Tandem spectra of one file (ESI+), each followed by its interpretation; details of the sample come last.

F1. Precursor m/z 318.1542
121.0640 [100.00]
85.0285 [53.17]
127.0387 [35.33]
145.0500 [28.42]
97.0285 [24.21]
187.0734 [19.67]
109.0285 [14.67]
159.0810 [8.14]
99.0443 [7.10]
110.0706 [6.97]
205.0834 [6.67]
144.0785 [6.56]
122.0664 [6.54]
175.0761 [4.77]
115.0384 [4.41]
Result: [M+NH4]+, C14H20O7, OCC1OC(OCCc2ccc(O)cc2)C(O)C(O)C1O, Salidroside [level 2] The isomer 2-[4-(2-hydroxyethyl)phenoxy]-6-(hydroxymethyl)oxane-3,4,5-triol (OCCc1ccc(OC2OC(CO)C(O)C(O)C2O)cc1) fits about as well. Eluted at 68 s.
Assigned peaks: 85.0285 C4H5O2+; 97.0285 C5H5O2+; 99.0443 C5H7O2+; 109.0285 C6H5O2+; 115.0384 C5H7O3+; 121.0640 C8H9O+; 127.0387 C6H7O3+; 145.0500 C6H9O4+; 187.0734 C12H11O2+; 205.0834 C12H13O3+

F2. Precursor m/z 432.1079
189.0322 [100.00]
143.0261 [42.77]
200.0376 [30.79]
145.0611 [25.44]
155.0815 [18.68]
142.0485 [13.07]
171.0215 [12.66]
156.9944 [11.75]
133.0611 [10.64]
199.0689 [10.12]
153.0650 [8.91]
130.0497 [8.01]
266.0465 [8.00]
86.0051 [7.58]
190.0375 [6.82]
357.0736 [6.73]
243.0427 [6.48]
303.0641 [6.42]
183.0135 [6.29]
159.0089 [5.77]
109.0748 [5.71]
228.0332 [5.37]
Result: Ion C16H22N3O9S+, likely [M+H]+ of C16H21N3O9S; structure open. Likely class: Carboxylic acids and derivatives. Eluted at 70 s.
Assigned peaks: 86.0051 C3H4NS+; 109.0748 C6H9N2+; 130.0497 C5H8NO3+; 133.0611 C4H9N2O3+; 142.0485 C6H8NO3+; 143.0261 C5H7N2OS+; 145.0611 C5H9N2O3+; 153.0650 C7H9N2O2+; 155.0815 C7H11N2O2+; 156.9944 C6H5O3S+; 183.0135 C4H7O8+; 199.0689 C8H11N2O4+; 228.0332 C5H10NO9+; 266.0465 C12H12NO4S+; 303.0641 C11H15N2O6S+; 357.0736 C14H17N2O7S+ (loss of C2H5NO2)

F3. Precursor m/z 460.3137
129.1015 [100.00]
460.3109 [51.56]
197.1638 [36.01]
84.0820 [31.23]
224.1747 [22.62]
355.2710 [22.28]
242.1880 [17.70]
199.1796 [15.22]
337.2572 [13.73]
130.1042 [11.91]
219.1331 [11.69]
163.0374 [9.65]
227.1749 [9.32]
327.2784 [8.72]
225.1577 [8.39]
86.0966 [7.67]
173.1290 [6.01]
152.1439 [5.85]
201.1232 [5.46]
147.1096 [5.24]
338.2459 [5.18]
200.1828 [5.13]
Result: Ion C21H42N5O6+, likely [M+H]+ of C21H41N5O6; structure open. Likely class: Polypeptides. Eluted at 74 s.
Assigned peaks: 86.0966 C5H12N+; 152.1439 C10H18N+; 163.0374 C9H7O3+; 173.1290 C8H17N2O2+; 197.1638 C11H21N2O+; 199.1796 C11H23N2O+; 201.1232 C9H17N2O3+; 219.1331 C9H19N2O4+; 224.1747 C12H22N3O+; 225.1577 C12H21N2O2+; 227.1749 C12H23N2O2+; 242.1880 C17H24N+; 355.2710 C18H35N4O3+; 460.3109 C21H42N5O6+ (precursor)

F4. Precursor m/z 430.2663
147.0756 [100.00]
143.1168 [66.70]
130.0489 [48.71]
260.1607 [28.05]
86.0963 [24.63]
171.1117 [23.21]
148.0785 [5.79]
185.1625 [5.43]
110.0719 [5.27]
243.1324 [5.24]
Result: Ion C19H36N5O6+, likely [M+H]+ of C19H35N5O6; structure open. Likely class: Polypeptides. Eluted at 83 s.
Possible structures for C19H35N5O6 [M+H]+ (probability): CC(C)CC(NC(=O)C(NC(=O)C(C)N)C(C)C)C(=O)NC(CCC(N)=O)C(=O)O (in silico): 0.09; CCC(C)C(NC(=O)C(NC(=O)C(C)N)C(C)C)C(=O)NC(CCC(N)=O)C(=O)O (in silico): 0.03; something else: 0.88
Assigned peaks: 86.0963 C5H12N+; 130.0489 C5H8NO3+; 143.1168 C7H15N2O+; 147.0756 C5H11N2O3+; 171.1117 C8H15N2O2+; 243.1324 C11H19N2O4+

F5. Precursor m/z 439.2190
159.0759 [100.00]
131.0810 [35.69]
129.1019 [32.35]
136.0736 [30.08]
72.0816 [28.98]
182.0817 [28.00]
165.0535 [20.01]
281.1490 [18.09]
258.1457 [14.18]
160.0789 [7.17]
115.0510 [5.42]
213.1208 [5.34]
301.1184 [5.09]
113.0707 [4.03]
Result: Ion C20H31N4O7+, likely [M+H]+ of C20H30N4O7; structure open. Likely class: Polypeptides. Eluted at 83 s.
Possible structures for C20H30N4O7 [M+H]+ (probability): CC(C)C(NC(=O)CNC(=O)C(N)C(C)O)C(=O)NC(Cc1ccc(O)cc1)C(=O)O (in silico): 0.18; something else: 0.82
Assigned peaks: 72.0816 C4H10N+; 113.0707 C5H9N2O+; 131.0810 C5H11N2O2+; 159.0759 C6H11N2O3+; 165.0535 C9H9O3+; 182.0817 C9H12NO3+; 213.1208 C10H17N2O3+; 281.1490 C14H21N2O4+

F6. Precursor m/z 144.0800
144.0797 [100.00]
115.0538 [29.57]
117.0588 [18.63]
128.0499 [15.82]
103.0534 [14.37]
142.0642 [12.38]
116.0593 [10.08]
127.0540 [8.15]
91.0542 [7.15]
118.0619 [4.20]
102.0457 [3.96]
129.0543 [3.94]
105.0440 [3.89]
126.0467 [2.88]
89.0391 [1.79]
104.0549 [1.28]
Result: Composition C10H10N+; not identified further. Eluted at 89 s.
Assigned peaks: 89.0391 C7H5+ (loss of C3H5N); 91.0542 C7H7+ (loss of C3H3N); 103.0534 C8H7+ (loss of C2H3N); 115.0538 C9H7+ (loss of CH3N); 127.0540 C10H7+ (loss of NH3); 128.0499 C9H6N+ (loss of CH4); 144.0797 C10H10N+ (precursor)

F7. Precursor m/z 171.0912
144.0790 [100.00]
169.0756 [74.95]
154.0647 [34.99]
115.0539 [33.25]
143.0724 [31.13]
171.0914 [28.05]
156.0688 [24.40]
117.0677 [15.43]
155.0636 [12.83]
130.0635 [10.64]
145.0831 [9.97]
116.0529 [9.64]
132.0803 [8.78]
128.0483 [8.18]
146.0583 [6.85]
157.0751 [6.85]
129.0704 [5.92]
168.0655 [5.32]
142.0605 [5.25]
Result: Ion C11H11N2+, likely [M+H]+ of C11H10N2; structure open. Eluted at 93 s.
Possible structures for C11H10N2 [M+H]+ (probability): 2,5-dihydro-1H-pyrido[4,3-b]indole, C1=Cc2[nH]c3ccccc3c2CN1: 0.06; 3,9-dihydro-2H-pyrido[3,4-b]indole, C1=c2[nH]c3ccccc3c2=CCN1: 0.05; something else: 0.89
Assigned peaks: 115.0539 C9H7+ (loss of C2H4N2); 128.0483 C9H6N+ (loss of C2H5N); 129.0704 C10H9+ (loss of CH2N2); 130.0635 C9H8N+ (loss of C2H3N); 132.0803 C9H10N+ (loss of C2HN); 144.0790 C10H10N+ (loss of HCN); 154.0647 C11H8N+ (loss of NH3); 171.0914 C11H11N2+ (precursor)

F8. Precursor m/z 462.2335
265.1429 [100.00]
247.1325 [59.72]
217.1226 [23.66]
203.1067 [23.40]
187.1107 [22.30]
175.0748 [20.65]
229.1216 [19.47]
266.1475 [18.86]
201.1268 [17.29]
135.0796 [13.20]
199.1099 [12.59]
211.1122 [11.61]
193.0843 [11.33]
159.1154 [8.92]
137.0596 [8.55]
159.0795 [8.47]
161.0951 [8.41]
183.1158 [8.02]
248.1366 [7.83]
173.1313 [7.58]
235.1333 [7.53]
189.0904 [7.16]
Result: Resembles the [M+H]+ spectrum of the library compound (CC(C=CC1(O)C2(C)COC1(C)CC(OC1OC(CO)C(O)C(O)C1O)C2)=CC(=O)O, m/z 445.2068); the precursor differs by +H3N. That gives C21H36NO10+. The formula is firmer than the structure. Eluted at 114 s.
Assigned peaks: 135.0796 C9H11O+; 159.0795 C11H11O+; 159.1154 C12H15+; 161.0951 C11H13O+; 173.1313 C13H17+; 175.0748 C11H11O2+; 183.1158 C14H15+; 187.1107 C13H15O+; 189.0904 C12H13O2+; 193.0843 C11H13O3+; 199.1099 C14H15O+; 201.1268 C14H17O+; 211.1122 C15H15O+; 217.1226 C14H17O2+; 229.1216 C15H17O2+; 247.1325 C15H19O3+; 265.1429 C15H21O4+

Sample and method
Organism or sample type: Solanum tuberosum
Acquired on: maXis
Preparation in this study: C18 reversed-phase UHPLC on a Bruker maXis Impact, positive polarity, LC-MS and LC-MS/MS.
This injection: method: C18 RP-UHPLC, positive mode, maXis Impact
Title: Food potato 2018
Tags: Food, potato
